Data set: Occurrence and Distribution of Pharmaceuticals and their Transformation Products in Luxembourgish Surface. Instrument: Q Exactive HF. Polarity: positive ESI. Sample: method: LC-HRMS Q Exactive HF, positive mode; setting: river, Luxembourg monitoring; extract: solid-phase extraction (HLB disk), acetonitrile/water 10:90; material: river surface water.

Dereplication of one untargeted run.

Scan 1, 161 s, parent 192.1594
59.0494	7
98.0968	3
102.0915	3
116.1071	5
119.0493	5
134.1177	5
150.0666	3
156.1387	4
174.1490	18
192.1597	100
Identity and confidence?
C9H22NO3+; most likely C9H21NO3 as [M+H]+. No structure assigned. (p = 0.96).
Possible structures for C9H21NO3 [M+H]+ (probability): 37% Triisopropanolamine, CC(O)CN(CC(C)O)CC(C)O; 63% something else
Fragment ions: 59.0494 C3H7O+; 98.0968 C6H12N+ loss of C3H10O3; 102.0915 C5H12NO+ loss of C4H10O2; 116.1071 C6H14NO+ loss of C3H8O2; 134.1177 C6H16NO2+ loss of C3H6O; 156.1387 C9H18NO+ loss of 2 H2O; 174.1490 C9H20NO2+ loss of H2O; 192.1597 C9H22NO3+ (precursor)

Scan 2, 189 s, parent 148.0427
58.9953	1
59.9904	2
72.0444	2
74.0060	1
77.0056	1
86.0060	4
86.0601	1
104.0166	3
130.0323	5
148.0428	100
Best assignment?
Composition C5H10NO2S+; not identified further. (p = 0.98).
Fragment ions: 58.9953 C2H3S+ loss of C3H7NO2; 59.9904 CH2NS+ loss of C4H8O2; 72.0444 C3H6NO+ loss of C2H4OS; 74.0060 C2H4NS+ loss of C3H6O2; 77.0056 C2H5OS+ loss of C3H5NO; 86.0060 C3H4NS+ loss of C2H6O2; 86.0601 C4H8NO+ loss of CH2OS; 104.0166 C3H6NOS+ loss of C2H4O; 130.0323 C5H8NOS+ loss of H2O; 148.0428 C5H10NO2S+ (precursor)

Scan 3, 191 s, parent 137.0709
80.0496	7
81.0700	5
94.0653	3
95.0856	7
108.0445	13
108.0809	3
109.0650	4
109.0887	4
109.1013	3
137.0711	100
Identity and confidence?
Composition C7H9N2O+; not identified further. (p = 1.00).
Fragment ions: 80.0496 C5H6N+ loss of C2H3NO; 81.0700 C6H9+ loss of CN2O; 94.0653 C6H8N+ loss of HNCO; 108.0445 C6H6NO+ loss of CH3N; 137.0711 C7H9N2O+ (precursor)
